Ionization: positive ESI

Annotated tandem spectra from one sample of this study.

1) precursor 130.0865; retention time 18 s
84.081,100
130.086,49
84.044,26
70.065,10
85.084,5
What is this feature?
The ion is C6H12NO2+. Class: Carboxylic acids and derivatives. May be an in-source fragment.
Assigned peaks: 70.065 = C4H8N+ (C2H4O2 lost); 84.044 = C4H6NO+ (C2H6O lost); 84.081 = C5H10N+ (CH2O2 lost); 130.086 = precursor

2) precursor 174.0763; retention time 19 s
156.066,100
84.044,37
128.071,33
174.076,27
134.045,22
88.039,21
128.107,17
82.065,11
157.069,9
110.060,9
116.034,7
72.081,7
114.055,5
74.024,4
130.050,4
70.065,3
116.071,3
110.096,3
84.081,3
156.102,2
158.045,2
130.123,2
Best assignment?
C7H12NO4+; most likely C7H11NO4 as [M+H]+. No structure assigned.
Assigned peaks: 72.081 = C4H10N+ (C3H2O4 lost); 74.024 = C2H4NO2+ (C5H8O2 lost); 82.065 = C5H8N+ (C2H4O4 lost); 84.044 = C4H6NO+ (C3H6O3 lost); 88.039 = C3H6NO2+ (C4H6O2 lost); 110.060 = C6H8NO+ (CH2O2 + H2O lost); 114.055 = C5H8NO2+ (C2H4O2 lost); 116.034 = C4H6NO3+ (C3H6O lost); 128.071 = C6H10NO2+ (CH2O2 lost); 134.045 = C4H8NO4+ (C3H4 lost); 156.066 = C7H10NO3+ (H2O lost); 174.076 = precursor

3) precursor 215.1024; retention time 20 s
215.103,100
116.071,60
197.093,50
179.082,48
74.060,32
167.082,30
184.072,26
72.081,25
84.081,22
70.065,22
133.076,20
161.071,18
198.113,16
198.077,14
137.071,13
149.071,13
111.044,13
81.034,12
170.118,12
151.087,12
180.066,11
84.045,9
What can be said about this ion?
Level 4: C9H14N2O4 | [M+H]+.
Assigned peaks: 70.065 = C4H8N+ (C5H7NO4 lost); 72.081 = C4H10N+ (C5H5NO4 lost); 74.060 = C3H8NO+ (C6H7NO3 lost); 81.034 = C5H5O+ (C4H10N2O3 lost); 84.045 = C4H6NO+ (C5H9NO3 lost); 84.081 = C5H10N+ (C4H5NO4 lost); 111.044 = C6H7O2+ (C3H8N2O2 lost); 116.071 = C5H10NO2+ (C4H5NO2 lost); 133.076 = C8H9N2+ (CH6O4 lost); 137.071 = C7H9N2O+ (C2H6O3 lost); 149.071 = C8H9N2O+ (CH6O3 lost); 151.087 = C8H11N2O+ (CH2O2 + H2O lost); 161.071 = C9H9N2O+ (3 H2O lost); 167.082 = C8H11N2O2+ (CH4O2 lost); 179.082 = C9H11N2O2+ (2 H2O lost); 180.066 = C9H10NO3+ (H2O + NH3 lost); 197.093 = C9H13N2O3+ (H2O lost); 198.077 = C9H12NO4+ (NH3 lost); 215.103 = precursor

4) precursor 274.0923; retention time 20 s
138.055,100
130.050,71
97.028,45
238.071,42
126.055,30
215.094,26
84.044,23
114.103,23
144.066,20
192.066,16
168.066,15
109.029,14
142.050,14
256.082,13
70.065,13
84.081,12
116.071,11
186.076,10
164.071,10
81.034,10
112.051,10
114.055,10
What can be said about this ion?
Best ion formula, uncertain: C11H16NO7+.
Assigned peaks: 70.065 = C4H8N+; 81.034 = C5H5O+ (C6H11NO6 lost); 84.044 = C4H6NO+ (C7H10O6 lost); 84.081 = C5H10N+ (C6H6O7 lost); 97.028 = C5H5O2+ (C6H11NO5 lost); 109.029 = C6H5O2+ (C5H11NO5 lost); 114.055 = C5H8NO2+ (C6H8O5 lost); 116.071 = C5H10NO2+ (C6H6O5 lost); 126.055 = C6H8NO2+ (C5H8O5 lost); 130.050 = C5H8NO3+ (C6H8O4 lost); 138.055 = C7H8NO2+ (C4H8O5 lost); 142.050 = C6H8NO3+ (C5H8O4 lost); 144.066 = C6H10NO3+ (C5H6O4 lost); 164.071 = C9H10NO2+ (C2H6O5 lost); 168.066 = C8H10NO3+ (C3H6O4 lost); 186.076 = C8H12NO4+ (C3H4O3 lost); 192.066 = C10H10NO3+ (CH6O4 lost); 238.071 = C11H12NO5+ (2 H2O lost); 256.082 = C11H14NO6+ (H2O lost)

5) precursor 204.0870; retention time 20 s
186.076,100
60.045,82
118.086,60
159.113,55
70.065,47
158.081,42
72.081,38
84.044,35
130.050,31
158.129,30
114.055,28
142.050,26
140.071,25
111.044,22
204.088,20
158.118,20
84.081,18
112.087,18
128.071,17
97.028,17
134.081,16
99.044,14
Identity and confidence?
The ion is C8H14NO5+.
Assigned peaks: 60.045 = C2H6NO+ (C6H8O4 lost); 70.065 = C4H8N+ (C4H6O5 lost); 72.081 = C4H10N+ (C4H4O5 lost); 84.044 = C4H6NO+ (C4H8O4 lost); 84.081 = C5H10N+ (C3H4O5 lost); 97.028 = C5H5O2+ (C3H9NO3 lost); 99.044 = C5H7O2+ (C3H7NO3 lost); 111.044 = C6H7O2+ (C2H7NO3 lost); 114.055 = C5H8NO2+ (C3H6O3 lost); 118.086 = C5H12NO2+ (C3H2O3 lost); 128.071 = C6H10NO2+ (C2H4O3 lost); 130.050 = C5H8NO3+ (C3H6O2 lost); 134.081 = C5H12NO3+ (C3H2O2 lost); 140.071 = C7H10NO2+ (CH2O2 + H2O lost); 142.050 = C6H8NO3+ (C2H6O2 lost); 158.081 = C7H12NO3+ (CH2O2 lost); 186.076 = C8H12NO4+ (H2O lost); 204.088 = precursor

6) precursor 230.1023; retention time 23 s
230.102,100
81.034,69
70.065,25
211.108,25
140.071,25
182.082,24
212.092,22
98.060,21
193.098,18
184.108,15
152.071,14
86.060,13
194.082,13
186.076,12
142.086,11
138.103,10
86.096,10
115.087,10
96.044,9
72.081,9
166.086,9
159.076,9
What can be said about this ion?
The ion is C10H16NO5+.
Assigned peaks: 70.065 = C4H8N+ (C6H8O5 lost); 72.081 = C4H10N+ (C6H6O5 lost); 81.034 = C5H5O+ (C5H11NO4 lost); 86.060 = C4H8NO+ (C6H8O4 lost); 86.096 = C5H12N+ (C5H4O5 lost); 96.044 = C5H6NO+ (C5H10O4 lost); 98.060 = C5H8NO+ (C5H8O4 lost); 140.071 = C7H10NO2+ (C3H6O3 lost); 142.086 = C7H12NO2+ (C3H4O3 lost); 152.071 = C8H10NO2+ (C2H6O3 lost); 166.086 = C9H12NO2+ (CH2O2 + H2O lost); 182.082 = C9H12NO3+ (CH4O2 lost); 186.076 = C8H12NO4+ (C2H4O lost); 194.082 = C10H12NO3+ (2 H2O lost); 212.092 = C10H14NO4+ (H2O lost); 230.102 = precursor

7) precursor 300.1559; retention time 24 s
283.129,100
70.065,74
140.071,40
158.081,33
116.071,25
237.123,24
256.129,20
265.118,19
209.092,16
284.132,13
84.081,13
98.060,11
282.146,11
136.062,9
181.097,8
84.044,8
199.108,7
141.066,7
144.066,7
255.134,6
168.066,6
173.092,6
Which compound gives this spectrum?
C13H22N3O5+; most likely C13H21N3O5 as [M+H]+. No structure assigned.
Assigned peaks: 70.065 = C4H8N+; 84.044 = C4H6NO+; 84.081 = C5H10N+; 98.060 = C5H8NO+; 116.071 = C5H10NO2+ (C8H12N2O3 lost); 140.071 = C7H10NO2+ (C6H12N2O3 lost); 141.066 = C6H9N2O2+ (C7H13NO3 lost); 144.066 = C6H10NO3+ (C7H12N2O2 lost); 158.081 = C7H12NO3+ (C6H10N2O2 lost); 168.066 = C8H10NO3+ (C5H12N2O2 lost); 173.092 = C7H13N2O3+ (C6H9NO2 lost); 181.097 = C9H13N2O2+ (C4H9NO3 lost); 199.108 = C9H15N2O3+ (C4H7NO2 lost); 209.092 = C10H13N2O3+ (C3H9NO2 lost); 237.123 = C12H17N2O3+ (CH5NO2 lost); 255.134 = C12H19N2O4+ (CH3NO lost); 256.129 = C11H18N3O4+ (C2H4O lost); 265.118 = C13H17N2O4+ (H2O + NH3 lost); 282.146 = C13H20N3O4+ (H2O lost); 283.129 = C13H19N2O5+ (NH3 lost)

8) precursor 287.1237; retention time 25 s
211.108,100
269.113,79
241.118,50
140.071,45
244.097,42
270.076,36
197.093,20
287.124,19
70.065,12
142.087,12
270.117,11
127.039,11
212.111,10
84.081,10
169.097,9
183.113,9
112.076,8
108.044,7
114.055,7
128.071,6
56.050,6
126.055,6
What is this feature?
C12H19N2O6+; most likely C12H18N2O6 as [M+H]+. No structure assigned.
Assigned peaks: 56.050 = C3H6N+; 70.065 = C4H8N+; 84.081 = C5H10N+; 108.044 = C6H6NO+ (C6H13NO5 lost); 112.076 = C6H10NO+ (C6H9NO5 lost); 114.055 = C5H8NO2+ (C7H11NO4 lost); 126.055 = C6H8NO2+ (C6H11NO4 lost); 127.039 = C6H7O3+ (C6H12N2O3 lost); 128.071 = C6H10NO2+ (C6H9NO4 lost); 140.071 = C7H10NO2+ (C5H9NO4 lost); 142.087 = C7H12NO2+ (C5H7NO4 lost); 169.097 = C8H13N2O2+ (C4H6O4 lost); 183.113 = C9H15N2O2+ (C3H4O4 lost); 197.093 = C9H13N2O3+ (C3H6O3 lost); 211.108 = C10H15N2O3+ (C2H4O3 lost); 241.118 = C11H17N2O4+ (CH2O2 lost); 269.113 = C12H17N2O5+ (H2O lost); 287.124 = precursor

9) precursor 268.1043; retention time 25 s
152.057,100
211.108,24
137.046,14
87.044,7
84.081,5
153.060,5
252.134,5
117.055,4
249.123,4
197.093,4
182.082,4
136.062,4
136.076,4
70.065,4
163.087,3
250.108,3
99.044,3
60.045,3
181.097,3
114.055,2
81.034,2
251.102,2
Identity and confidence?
C10H14N5O4+; most likely C10H13N5O4 as [M+H]+. No structure assigned.
Assigned peaks: 84.081 = C5H10N+ (C5H4N4O4 lost); 87.044 = C4H7O2+ (C6H7N5O2 lost); 117.055 = C5H9O3+ (C5H5N5O lost); 137.046 = C5H5N4O+ (C5H9NO3 lost); 152.057 = C5H6N5O+ (C5H8O3 lost); 197.093 = C9H13N2O3+ (CHN3O lost)
Chance of each structure for C10H13N5O4 [M+H]+: 2'-Deoxyguanosine, N=c1nc(O)c2ncn(C3CC(O)C(CO)O3)c2[nH]1, p=22%; O=c1[nH]c(NC2CC(O)C(CO)O2)nc2nc[nH]c12, p=6%; other, p=72%

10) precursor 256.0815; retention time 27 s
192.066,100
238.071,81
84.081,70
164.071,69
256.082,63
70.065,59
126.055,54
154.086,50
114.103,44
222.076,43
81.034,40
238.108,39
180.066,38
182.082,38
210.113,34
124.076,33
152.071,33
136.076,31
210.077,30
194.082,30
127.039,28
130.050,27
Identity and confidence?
C11H14NO6+; most likely C11H13NO6 as [M+H]+. No structure assigned.
Assigned peaks: 70.065 = C4H8N+ (C7H6O6 lost); 81.034 = C5H5O+ (C6H9NO5 lost); 84.081 = C5H10N+ (C6H4O6 lost); 124.076 = C7H10NO+ (C4H4O5 lost); 126.055 = C6H8NO2+ (C5H6O4 lost); 127.039 = C6H7O3+ (C5H7NO3 lost); 130.050 = C5H8NO3+ (C6H6O3 lost); 136.076 = C8H10NO+ (C3H4O5 lost); 152.071 = C8H10NO2+ (C3H4O4 lost); 154.086 = C8H12NO2+ (C3H2O4 lost); 164.071 = C9H10NO2+ (C2H4O4 lost); 180.066 = C9H10NO3+ (C2H4O3 lost); 182.082 = C9H12NO3+ (C2H2O3 lost); 192.066 = C10H10NO3+ (CH2O2 + H2O lost); 194.082 = C10H12NO3+ (CH2O3 lost); 210.077 = C10H12NO4+ (CH2O2 lost); 238.071 = C11H12NO5+ (H2O lost); 256.082 = precursor

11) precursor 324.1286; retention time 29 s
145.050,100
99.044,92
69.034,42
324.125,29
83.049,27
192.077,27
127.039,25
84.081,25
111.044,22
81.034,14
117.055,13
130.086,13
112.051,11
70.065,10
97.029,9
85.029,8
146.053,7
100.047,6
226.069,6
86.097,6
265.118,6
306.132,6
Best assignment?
The ion is C12H22NO9+.
Assigned peaks: 69.034 = C4H5O+; 81.034 = C5H5O+; 83.049 = C5H7O+; 85.029 = C4H5O2+; 97.029 = C5H5O2+; 99.044 = C5H7O2+; 111.044 = C6H7O2+; 117.055 = C5H9O3+; 127.039 = C6H7O3+ (C6H15NO6 lost); 145.050 = C6H9O4+ (C6H13NO5 lost)

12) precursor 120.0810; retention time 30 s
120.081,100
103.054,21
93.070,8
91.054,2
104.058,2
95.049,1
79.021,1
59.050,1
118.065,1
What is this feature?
The ion is C8H10N+.
Assigned peaks: 91.054 = C7H7+ (CH3N lost); 93.070 = C7H9+ (HCN lost); 103.054 = C8H7+ (NH3 lost); 120.081 = precursor

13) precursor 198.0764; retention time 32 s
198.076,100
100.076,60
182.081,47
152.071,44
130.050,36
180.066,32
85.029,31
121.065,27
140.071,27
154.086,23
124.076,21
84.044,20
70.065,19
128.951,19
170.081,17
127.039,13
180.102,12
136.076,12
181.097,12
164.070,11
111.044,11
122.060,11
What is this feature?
Formula only (level 4): C9H11NO4, [M+H]+.
Assigned peaks: 70.065 = C4H8N+ (C5H4O4 lost); 84.044 = C4H6NO+ (C5H6O3 lost); 85.029 = C4H5O2+ (C5H7NO2 lost); 100.076 = C5H10NO+ (C4H2O3 lost); 111.044 = C6H7O2+ (C3H5NO2 lost); 121.065 = C8H9O+ (CH3NO3 lost); 122.060 = C7H8NO+ (C2H4O3 lost); 124.076 = C7H10NO+ (C2H2O3 lost); 127.039 = C6H7O3+ (C3H5NO lost); 130.050 = C5H8NO3+ (C4H4O lost); 136.076 = C8H10NO+ (CH2O3 lost); 140.071 = C7H10NO2+ (C2H2O2 lost); 152.071 = C8H10NO2+ (CH2O2 lost); 154.086 = C8H12NO2+ (CO2 lost); 170.081 = C8H12NO3+ (CO lost); 180.066 = C9H10NO3+ (H2O lost); 198.076 = precursor

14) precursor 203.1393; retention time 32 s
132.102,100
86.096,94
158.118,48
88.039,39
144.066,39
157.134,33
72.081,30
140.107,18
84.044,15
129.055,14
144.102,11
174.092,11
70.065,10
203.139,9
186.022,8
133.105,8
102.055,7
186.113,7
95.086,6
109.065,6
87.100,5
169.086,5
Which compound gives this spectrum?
C9H19N2O3+; most likely C9H18N2O3 as [M+H]+. No structure assigned.
Assigned peaks: 70.065 = C4H8N+ (C5H11NO3 lost); 72.081 = C4H10N+ (C5H9NO3 lost); 84.044 = C4H6NO+ (C5H13NO2 lost); 86.096 = C5H12N+ (C4H7NO3 lost); 88.039 = C3H6NO2+ (C6H13NO lost); 95.086 = C7H11+ (C2H8N2O3 lost); 102.055 = C4H8NO2+ (C5H11NO lost); 109.065 = C7H9O+ (C2H10N2O2 lost); 129.055 = C6H9O3+ (C3H10N2 lost); 132.102 = C6H14NO2+ (C3H5NO lost); 140.107 = C8H14NO+ (CH5NO2 lost); 144.066 = C6H10NO3+ (C3H9N lost); 144.102 = C7H14NO2+ (C2H5NO lost); 157.134 = C8H17N2O+ (CH2O2 lost); 158.118 = C8H16NO2+ (CH3NO lost); 186.113 = C9H16NO3+ (NH3 lost); 203.139 = precursor
Chance of each structure for C9H18N2O3 [M+H]+: Ala-Leu, CC(C)CC(NC(=O)C(C)N)C(=O)O, p=7%; 2-(3-aminopropanoylamino)-3-methylpentanoic acid, CCC(C)C(NC(=O)CCN)C(=O)O, p=5%; Ala-Ile, CCC(C)C(NC(=O)C(C)N)C(=O)O, p=4%; other, p=84%

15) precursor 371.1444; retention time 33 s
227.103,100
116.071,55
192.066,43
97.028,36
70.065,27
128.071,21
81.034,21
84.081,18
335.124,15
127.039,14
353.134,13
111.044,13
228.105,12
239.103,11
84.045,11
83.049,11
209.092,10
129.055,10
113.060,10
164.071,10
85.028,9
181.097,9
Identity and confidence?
The ion is C16H23N2O8+.
Assigned peaks: 70.065 = C4H8N+; 81.034 = C5H5O+; 83.049 = C5H7O+; 84.045 = C4H6NO+; 84.081 = C5H10N+; 85.028 = C4H5O2+; 97.028 = C5H5O2+; 111.044 = C6H7O2+; 113.060 = C6H9O2+; 116.071 = C5H10NO2+; 127.039 = C6H7O3+; 128.071 = C6H10NO2+; 129.055 = C6H9O3+; 164.071 = C9H10NO2+; 181.097 = C9H13N2O2+ (C7H10O6 lost); 192.066 = C10H10NO3+ (C6H13NO5 lost); 209.092 = C10H13N2O3+ (C6H10O5 lost); 227.103 = C10H15N2O4+ (C6H8O4 lost); 239.103 = C11H15N2O4+ (C5H8O4 lost); 335.124 = C16H19N2O6+ (2 H2O lost); 353.134 = C16H21N2O7+ (H2O lost)

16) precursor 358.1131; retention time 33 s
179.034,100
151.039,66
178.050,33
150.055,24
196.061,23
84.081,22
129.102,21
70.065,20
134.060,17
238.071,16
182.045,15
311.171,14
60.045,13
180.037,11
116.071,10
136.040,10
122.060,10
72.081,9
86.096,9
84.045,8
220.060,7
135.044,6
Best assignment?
The ion is C15H20NO9+.
Assigned peaks: 60.045 = C2H6NO+; 70.065 = C4H8N+; 72.081 = C4H10N+; 84.045 = C4H6NO+; 84.081 = C5H10N+; 86.096 = C5H12N+; 116.071 = C5H10NO2+; 122.060 = C7H8NO+; 134.060 = C8H8NO+; 135.044 = C8H7O2+; 136.040 = C7H6NO2+; 150.055 = C8H8NO2+; 151.039 = C8H7O3+; 178.050 = C9H8NO3+ (C6H12O6 lost); 179.034 = C9H7O4+ (C6H13NO5 lost); 182.045 = C8H8NO4+ (C7H12O5 lost); 196.061 = C9H10NO4+ (C6H10O5 lost); 220.060 = C11H10NO4+ (C4H10O5 lost); 238.071 = C11H12NO5+ (C4H8O4 lost)

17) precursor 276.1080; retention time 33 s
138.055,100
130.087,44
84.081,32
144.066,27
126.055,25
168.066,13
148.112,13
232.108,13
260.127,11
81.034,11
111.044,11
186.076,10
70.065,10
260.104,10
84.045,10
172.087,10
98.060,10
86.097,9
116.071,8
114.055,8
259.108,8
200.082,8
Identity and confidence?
The ion is C11H18NO7+.
Assigned peaks: 70.065 = C4H8N+; 81.034 = C5H5O+ (C6H13NO6 lost); 84.045 = C4H6NO+ (C7H12O6 lost); 84.081 = C5H10N+ (C6H8O7 lost); 86.097 = C5H12N+ (C6H6O7 lost); 98.060 = C5H8NO+ (C6H10O6 lost); 111.044 = C6H7O2+ (C5H11NO5 lost); 114.055 = C5H8NO2+ (C6H10O5 lost); 116.071 = C5H10NO2+ (C6H8O5 lost); 126.055 = C6H8NO2+ (C5H10O5 lost); 130.087 = C6H12NO2+ (C5H6O5 lost); 138.055 = C7H8NO2+ (C4H10O5 lost); 144.066 = C6H10NO3+ (C5H8O4 lost); 168.066 = C8H10NO3+ (C3H8O4 lost); 186.076 = C8H12NO4+ (C3H6O3 lost)
Chance of each structure: N-Acetylmuramic Acid, CC(=O)NC1C(O)OC(CO)C(O)C1OC(C)C(=O)O as [M+H-H2O]+, p=28%; CC(O)=NC1C2OCC(O2)C(O)C1OC(C)C(=O)O as [M+H]+, p=25%; C=CC(=O)N(C(C)=O)C1C(O)OC(CO)C(O)C1O as [M+H]+, p=23%; other, p=24%

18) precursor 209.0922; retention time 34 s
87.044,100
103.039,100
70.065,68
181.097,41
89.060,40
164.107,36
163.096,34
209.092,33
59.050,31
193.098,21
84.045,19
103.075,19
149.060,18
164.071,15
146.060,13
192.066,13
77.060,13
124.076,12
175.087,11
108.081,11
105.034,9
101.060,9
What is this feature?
The ion is C10H13N2O3+.
Assigned peaks: 59.050 = C3H7O+ (C7H6N2O2 lost); 70.065 = C4H8N+ (C6H5NO3 lost); 77.060 = C3H9O2+ (C7H4N2O lost); 84.045 = C4H6NO+ (C6H7NO2 lost); 87.044 = C4H7O2+ (C6H6N2O lost); 89.060 = C4H9O2+ (C6H4N2O lost); 101.060 = C5H9O2+ (C5H4N2O lost); 103.039 = C4H7O3+ (C6H6N2 lost); 105.034 = C7H5O+ (C3H8N2O2 lost); 108.081 = C7H10N+ (C3H3NO3 lost); 124.076 = C7H10NO+ (C3H3NO2 lost); 146.060 = C9H8NO+ (CH5NO2 lost); 149.060 = C9H9O2+ (CH4N2O lost); 164.071 = C9H10NO2+ (CH3NO lost); 181.097 = C9H13N2O2+ (CO lost); 192.066 = C10H10NO3+ (NH3 lost); 209.092 = precursor

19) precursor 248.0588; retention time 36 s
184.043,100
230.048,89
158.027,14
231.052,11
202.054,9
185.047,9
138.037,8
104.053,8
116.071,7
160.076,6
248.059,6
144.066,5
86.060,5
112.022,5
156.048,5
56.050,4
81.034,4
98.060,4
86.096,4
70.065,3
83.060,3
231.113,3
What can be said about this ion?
C9H14NO5S+; most likely C9H13NO5S as [M+H]+. No structure assigned.
Assigned peaks: 56.050 = C3H6N+ (C6H8O5S lost); 86.060 = C4H8NO+ (C5H6O4S lost); 104.053 = C4H10NS+ (C5H4O5 lost); 112.022 = C5H6NS+ (C4H8O5 lost); 116.071 = C5H10NO2+ (C4H4O3S lost); 138.037 = C7H8NS+ (C2H6O5 lost); 144.066 = C6H10NO3+ (C3H4O2S lost); 156.048 = C7H10NOS+ (C2H4O4 lost); 158.027 = C6H8NO2S+ (C3H6O3 lost); 184.043 = C8H10NO2S+ (CH2O2 + H2O lost); 202.054 = C8H12NO3S+ (CH2O2 lost); 230.048 = C9H12NO4S+ (H2O lost); 248.059 = precursor
Chance of each structure for C9H13NO5S [M+H]+: CSCCC(NC(=O)C=CC(=O)O)C(=O)O, p=33%; C=C(C(=O)O)C(=O)NC(CCSC)C(=O)O (in silico), p=4%; other, p=63%

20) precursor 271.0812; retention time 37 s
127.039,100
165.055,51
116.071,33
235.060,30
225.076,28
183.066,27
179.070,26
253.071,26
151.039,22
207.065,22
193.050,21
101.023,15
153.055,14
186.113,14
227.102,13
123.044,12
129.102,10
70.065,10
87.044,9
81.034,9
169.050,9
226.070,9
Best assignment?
The ion is C12H15O7+.
Assigned peaks: 81.034 = C5H5O+ (C7H10O6 lost); 87.044 = C4H7O2+ (C8H8O5 lost); 101.023 = C4H5O3+ (C8H10O4 lost); 123.044 = C7H7O2+ (C5H8O5 lost); 127.039 = C6H7O3+ (C6H8O4 lost); 151.039 = C8H7O3+ (C4H8O4 lost); 153.055 = C8H9O3+ (C4H6O4 lost); 165.055 = C9H9O3+ (C3H6O4 lost); 169.050 = C8H9O4+ (C4H6O3 lost); 179.070 = C10H11O3+ (C2H4O4 lost); 183.066 = C9H11O4+ (C3H4O3 lost); 193.050 = C10H9O4+ (C2H6O3 lost); 207.065 = C11H11O4+ (CH2O2 + H2O lost); 225.076 = C11H13O5+ (CH2O2 lost); 235.060 = C12H11O5+ (2 H2O lost); 253.071 = C12H13O6+ (H2O lost)

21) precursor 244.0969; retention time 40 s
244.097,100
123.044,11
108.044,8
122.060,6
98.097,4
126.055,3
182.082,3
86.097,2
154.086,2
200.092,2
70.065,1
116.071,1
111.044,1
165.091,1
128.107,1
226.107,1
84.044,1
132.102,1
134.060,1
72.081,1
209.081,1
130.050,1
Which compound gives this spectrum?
C14H14NO3+; most likely C14H13NO3 as [M+H]+. No structure assigned.
Assigned peaks: 70.065 = C4H8N+ (C10H6O3 lost); 84.044 = C4H6NO+ (C10H8O2 lost); 108.044 = C6H6NO+ (C8H8O2 lost); 111.044 = C6H7O2+ (C8H7NO lost); 122.060 = C7H8NO+ (C7H6O2 lost); 123.044 = C7H7O2+ (C7H7NO lost); 126.055 = C6H8NO2+ (C8H6O lost); 130.050 = C5H8NO3+ (C9H6 lost); 134.060 = C8H8NO+ (C6H6O2 lost); 244.097 = precursor

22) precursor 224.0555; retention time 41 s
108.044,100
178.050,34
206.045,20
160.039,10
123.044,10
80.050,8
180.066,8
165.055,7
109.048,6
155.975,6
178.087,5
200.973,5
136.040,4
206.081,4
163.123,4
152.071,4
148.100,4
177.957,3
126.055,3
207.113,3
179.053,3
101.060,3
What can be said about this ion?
The ion is C10H10NO5+.
Assigned peaks: 80.050 = C5H6N+ (C5H4O5 lost); 108.044 = C6H6NO+ (C4H4O4 lost); 123.044 = C7H7O2+ (C3H3NO3 lost); 136.040 = C7H6NO2+ (C3H4O3 lost); 160.039 = C9H6NO2+ (CH2O2 + H2O lost); 165.055 = C9H9O3+ (CHNO2 lost); 178.050 = C9H8NO3+ (CH2O2 lost); 180.066 = C9H10NO3+ (CO2 lost); 206.045 = C10H8NO4+ (H2O lost)
Chance of each structure for C10H9NO5 [M+H]+: O=Cc1ccc2n1C(CC(=O)O)C(=O)OC2 (in silico), p=10%; O=C1C=CC(=NC(CC(=O)O)C(=O)O)C=C1 (in silico), p=3%; other, p=87%

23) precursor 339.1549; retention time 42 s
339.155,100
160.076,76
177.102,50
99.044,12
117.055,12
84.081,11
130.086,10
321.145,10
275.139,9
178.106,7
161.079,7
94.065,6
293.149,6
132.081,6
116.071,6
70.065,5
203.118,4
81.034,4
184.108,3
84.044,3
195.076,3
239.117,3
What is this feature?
C16H23N2O6+; most likely C16H22N2O6 as [M+H]+. No structure assigned. Class: Indoles and derivatives.
Assigned peaks: 70.065 = C4H8N+; 81.034 = C5H5O+; 84.044 = C4H6NO+; 84.081 = C5H10N+; 94.065 = C6H8N+; 99.044 = C5H7O2+; 116.071 = C5H10NO2+; 117.055 = C5H9O3+; 130.086 = C6H12NO2+; 132.081 = C9H10N+; 160.076 = C10H10NO+ (C6H13NO5 lost); 177.102 = C10H13N2O+ (C6H10O5 lost); 195.076 = C9H11N2O3+ (C7H12O3 lost); 203.118 = C12H15N2O+ (C4H8O5 lost); 275.139 = C15H19N2O3+ (CH2O2 + H2O lost); 293.149 = C15H21N2O4+ (CH2O2 lost); 321.145 = C16H21N2O5+ (H2O lost); 339.155 = precursor

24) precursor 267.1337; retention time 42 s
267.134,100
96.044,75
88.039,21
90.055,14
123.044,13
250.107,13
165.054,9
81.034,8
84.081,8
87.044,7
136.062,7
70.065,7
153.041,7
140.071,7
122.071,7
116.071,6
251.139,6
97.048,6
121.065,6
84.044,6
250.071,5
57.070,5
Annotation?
C13H19N2O4+; most likely C13H18N2O4 as [M+H]+. No structure assigned.
Assigned peaks: 57.070 = C4H9+; 70.065 = C4H8N+ (C9H11NO4 lost); 81.034 = C5H5O+ (C8H14N2O3 lost); 84.044 = C4H6NO+ (C9H13NO3 lost); 84.081 = C5H10N+ (C8H9NO4 lost); 87.044 = C4H7O2+ (C9H12N2O2 lost); 88.039 = C3H6NO2+ (C10H13NO2 lost); 90.055 = C3H8NO2+ (C10H11NO2 lost); 96.044 = C5H6NO+ (C8H13NO3 lost); 116.071 = C5H10NO2+ (C8H9NO2 lost); 121.065 = C8H9O+ (C5H10N2O3 lost); 123.044 = C7H7O2+ (C6H12N2O2 lost); 140.071 = C7H10NO2+ (C6H9NO2 lost); 165.054 = C9H9O3+ (C4H10N2O lost); 250.107 = C13H16NO4+ (NH3 lost); 267.134 = precursor

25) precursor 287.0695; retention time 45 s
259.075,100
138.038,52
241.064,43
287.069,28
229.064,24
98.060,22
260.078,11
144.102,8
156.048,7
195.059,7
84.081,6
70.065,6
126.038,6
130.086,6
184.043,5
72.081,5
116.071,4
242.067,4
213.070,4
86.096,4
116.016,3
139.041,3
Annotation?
C11H15N2O5S+; most likely C11H14N2O5S as [M+H]+. No structure assigned.
Assigned peaks: 70.065 = C4H8N+; 72.081 = C4H10N+; 84.081 = C5H10N+; 98.060 = C5H8NO+ (C6H7NO4S lost); 116.071 = C5H10NO2+ (C6H5NO3S lost); 126.038 = C6H8NS+ (C5H7NO5 lost); 130.086 = C6H12NO2+ (C5H3NO3S lost); 138.038 = C7H8NS+ (C4H7NO5 lost); 156.048 = C7H10NOS+ (C4H5NO4 lost); 184.043 = C8H10NO2S+ (C3H5NO3 lost); 195.059 = C9H11N2OS+ (C2H4O4 lost); 213.070 = C9H13N2O2S+ (C2H2O3 lost); 229.064 = C9H13N2O3S+ (C2H2O2 lost); 241.064 = C10H13N2O3S+ (CH2O2 lost); 259.075 = C10H15N2O4S+ (CO lost); 287.069 = precursor
